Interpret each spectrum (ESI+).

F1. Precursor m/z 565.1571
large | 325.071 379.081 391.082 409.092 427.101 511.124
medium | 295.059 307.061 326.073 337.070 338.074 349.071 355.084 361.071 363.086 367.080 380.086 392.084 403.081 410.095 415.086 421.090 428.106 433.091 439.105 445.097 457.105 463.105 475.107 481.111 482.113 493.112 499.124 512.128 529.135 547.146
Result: Level 2: Isoschaftoside | C26H28O14 | [M+H]+ | O=c1cc(-c2ccc(O)cc2)oc2c(C3OC(CO)C(O)C(O)C3O)c(O)c(C3OCC(O)C(O)C3O)c(O)c12 Regioisomers cannot be ruled out by MS2. Retention 210 s.
Annotated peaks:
295.059: C17H11O5+
325.071: C18H13O6+
337.070: C19H13O6+
355.084: C12H19O12+
367.080: C20H15O7+
391.082: C15H19O12+
403.081: C23H15O7+
409.092: C15H21O13+
415.086: C17H19O12+
421.090: C23H17O8+
427.101: C22H19O9+
433.091: C24H17O8+
439.105: C16H23O14+
445.097: C18H21O13+
463.105: C18H23O14+
475.107: C19H23O14+ loss of C7H6
481.111: C25H21O10+ loss of CH8O4
493.112: C26H21O10+ loss of H8O4
499.124: C25H23O11+ loss of CH6O3
511.124: C26H23O11+ loss of 3 H2O

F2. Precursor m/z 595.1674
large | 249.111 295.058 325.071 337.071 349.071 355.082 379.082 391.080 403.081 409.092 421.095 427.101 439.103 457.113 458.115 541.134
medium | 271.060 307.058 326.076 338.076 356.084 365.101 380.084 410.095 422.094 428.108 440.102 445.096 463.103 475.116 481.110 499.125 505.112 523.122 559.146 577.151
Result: Putatively Vicenin 2 (C27H30O15, [M+H]+): C(O)C1OC(c2c(O)c(C3OC(CO)C(O)C(O)C3O)c(O)c3c(=O)cc(-c4ccc(O)cc4)oc23)C(O)C(O)C1O The spectrum does not separate it from 5,7-dihydroxy-3-(4-hydroxyphenyl)-6,8-bis[3,4,5-trihydroxy-6-(hydroxymethyl)oxan-2-yl]chromen-4-one (O=c1c(-c2ccc(O)cc2)coc2c(C3OC(CO)C(O)C(O)C3O)c(O)c(C3OC(CO)C(O)C(O)C3O)c(O)c12). Retention 200 s.
Annotated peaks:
295.058: C17H11O5+
307.058: C18H11O5+
325.071: C18H13O6+
337.071: C19H13O6+
355.082: C19H15O7+
365.101: C21H17O6+
379.082: C14H19O12+
421.095: C16H21O13+
427.101: C22H19O9+
439.103: C16H23O14+
481.110: C25H21O10+
523.122: C27H23O11+ loss of H8O4
541.134: C27H25O12+ loss of 3 H2O
577.151: C27H29O14+ loss of H2O

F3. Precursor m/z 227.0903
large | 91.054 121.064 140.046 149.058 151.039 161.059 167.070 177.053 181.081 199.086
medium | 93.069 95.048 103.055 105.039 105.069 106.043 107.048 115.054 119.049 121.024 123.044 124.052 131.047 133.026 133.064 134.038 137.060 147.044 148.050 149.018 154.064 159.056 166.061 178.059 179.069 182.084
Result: Ion C11H15O5+, likely [M+H]+ of C11H14O5; structure open. Estimated probability 0.92. Retention 194 s.
Annotated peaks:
91.054: C7H7+
93.069: C7H9+
95.048: C6H7O+
103.055: C8H7+
105.069: C8H9+
107.048: C7H7O+
115.054: C9H7+
119.049: C8H7O+
121.064: C8H9O+
123.044: C7H7O2+
133.064: C9H9O+ loss of C2H6O4
137.060: C8H9O2+ loss of C3H6O3
140.046: C7H8O3+•
147.044: C9H7O2+ loss of C2H8O3
149.058: C9H9O2+ loss of C2H6O3
151.039: C8H7O3+ loss of C3H8O2
161.059: C10H9O2+ loss of CH6O3
166.061: C9H10O3+•
167.070: C9H11O3+ loss of C2H4O2
177.053: C10H9O3+ loss of CH6O2
179.069: C10H11O3+ loss of CH4O2

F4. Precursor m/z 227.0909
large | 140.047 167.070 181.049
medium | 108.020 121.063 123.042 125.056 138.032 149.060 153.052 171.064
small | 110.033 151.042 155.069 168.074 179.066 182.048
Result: Ion C11H15O5+, likely [M+H]+ of C11H14O5; structure open. Estimated probability 0.95. Retention 180 s.
Annotated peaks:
121.063: C8H9O+
140.047: C7H8O3+•
155.069: C8H11O3+ loss of C3H4O2
167.070: C9H11O3+ loss of C2H4O2
171.064: C8H11O4+ loss of C3H4O
181.049: C9H9O4+ loss of C2H6O
Ranked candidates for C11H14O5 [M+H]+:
COc1cc(C(=O)CCO)cc(OC)c1O (0.49)
3-hydroxy-1-(3-hydroxy-4,5-dimethoxyphenyl)propan-1-one, COc1cc(C(=O)CCO)cc(O)c1OC (0.04)
other (0.47)

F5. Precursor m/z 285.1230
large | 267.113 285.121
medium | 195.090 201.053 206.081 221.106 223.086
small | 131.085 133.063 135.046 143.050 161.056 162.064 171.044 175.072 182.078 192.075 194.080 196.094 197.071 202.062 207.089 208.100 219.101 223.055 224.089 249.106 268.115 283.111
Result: Ion C16H17N2O3+, likely [M+H]+ of C16H16N2O3; structure open. Estimated probability 0.82. Retention 179 s.
Annotated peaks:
131.085: C10H11+
133.063: C9H9O+
171.044: C11H7O2+
194.080: C10H12NO3+ loss of C6H5N
195.090: C13H11N2+ loss of C3H6O3
197.071: C12H9N2O+ loss of C4H8O2
201.053: C12H9O3+ loss of C4H8N2
206.081: C11H12NO3+ loss of C5H5N
207.089: C14H11N2+ loss of C2H6O3
219.101: C13H15O3+ loss of C3H2N2
221.106: C15H13N2+ loss of CH2O2 + H2O
223.086: C14H11N2O+ loss of C2H6O2
267.113: C16H15N2O2+ loss of H2O
285.121: C16H17N2O3+ (precursor)
Ranked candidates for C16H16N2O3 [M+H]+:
5-(9H-pyrido[3,4-b]indol-1-yl)pent-4-ene-1,2,3-triol, OCC(O)C(O)C=Cc1nccc2c1[nH]c1ccccc12 (0.31)
4-benzo[g]quinoxalin-3-ylbutane-1,2,3-triol, OCC(O)C(O)Cc1cnc2cc3ccccc3cc2n1 (0.11)
Fusarindole E, O=C(c1nccc2c1[nH]c1ccccc12)C(O)CCCO (0.06)
other (0.52)

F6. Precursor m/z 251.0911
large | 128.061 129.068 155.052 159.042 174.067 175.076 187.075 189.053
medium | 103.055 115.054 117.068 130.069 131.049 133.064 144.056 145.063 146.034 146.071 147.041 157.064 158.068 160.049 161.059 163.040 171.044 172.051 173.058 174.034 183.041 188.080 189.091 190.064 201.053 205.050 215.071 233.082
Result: Ion C13H15O5+, likely [M+H]+ of C13H14O5; structure open. Estimated probability 0.95. Retention 231 s.
Annotated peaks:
115.054: C9H7+
117.068: C9H9+
128.061: C10H8+•
129.068: C10H9+
131.049: C9H7O+
133.064: C9H9O+
144.056: C10H8O+•
146.071: C10H10O+•
157.064: C11H9O+ loss of C2H6O4
161.059: C10H9O2+ loss of C3H6O3
171.044: C11H7O2+ loss of C2H8O3
172.051: C11H8O2+•
173.058: C11H9O2+ loss of C2H6O3
174.067: C11H10O2+•
175.076: C11H11O2+ loss of C2H4O3
187.075: C12H11O2+ loss of CH2O2 + H2O
189.053: C11H9O3+ loss of C2H6O2
189.091: C12H13O2+ loss of CH2O3
201.053: C12H9O3+ loss of CH6O2
215.071: C13H11O3+ loss of 2 H2O

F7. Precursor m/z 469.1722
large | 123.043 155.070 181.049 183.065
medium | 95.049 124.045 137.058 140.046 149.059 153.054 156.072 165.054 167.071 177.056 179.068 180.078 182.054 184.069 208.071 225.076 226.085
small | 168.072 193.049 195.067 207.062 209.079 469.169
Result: Ion C22H29O11+, likely [M+H]+ of C22H28O11; structure open. Estimated probability 0.93. Retention 203 s.
Annotated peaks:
95.049: C6H7O+
123.043: C7H7O2+
137.058: C8H9O2+
140.046: C7H8O3+•
149.059: C9H9O2+
153.054: C8H9O3+
155.070: C8H11O3+
165.054: C9H9O3+
167.071: C9H11O3+
179.068: C10H11O3+
181.049: C9H9O4+
183.065: C9H11O4+
193.049: C10H9O4+
208.071: C11H12O4+•
209.079: C11H13O4+
225.076: C11H13O5+
469.169: C22H29O11+ (precursor)
Ranked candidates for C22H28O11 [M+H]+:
COc1cc(C(=O)C(CO)Oc2c(OC)cc(C(O)C(O)CO)cc2OC)cc(OC)c1O (in silico) (0.13)
other (0.87)

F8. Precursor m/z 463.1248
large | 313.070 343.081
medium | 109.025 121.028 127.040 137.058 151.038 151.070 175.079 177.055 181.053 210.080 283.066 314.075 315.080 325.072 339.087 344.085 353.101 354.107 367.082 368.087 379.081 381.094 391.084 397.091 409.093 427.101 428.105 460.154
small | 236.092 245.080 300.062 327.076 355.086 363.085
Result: The ion is C22H23O11+. Likely class: Flavonoids. Estimated probability 1.00. Retention 218 s.
Annotated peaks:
121.028: C7H5O2+
137.058: C8H9O2+
151.038: C8H7O3+
177.055: C10H9O3+
245.080: C14H13O4+
283.066: C9H15O10+
313.070: C17H13O6+
325.072: C11H17O11+
343.081: C18H15O7+
353.101: C20H17O6+
363.085: C21H15O6+
379.081: C21H15O7+ loss of CH8O4
381.094: C21H17O7+ loss of CH6O4
397.091: C21H17O8+ loss of CH6O3
427.101: C22H19O9+ loss of 2 H2O

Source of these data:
Source given for the study: food metagenome
Acquired on: maXis
Preparation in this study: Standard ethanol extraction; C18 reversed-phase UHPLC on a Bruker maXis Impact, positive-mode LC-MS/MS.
Material: 19 Molasses
Extract: ethanol
Method: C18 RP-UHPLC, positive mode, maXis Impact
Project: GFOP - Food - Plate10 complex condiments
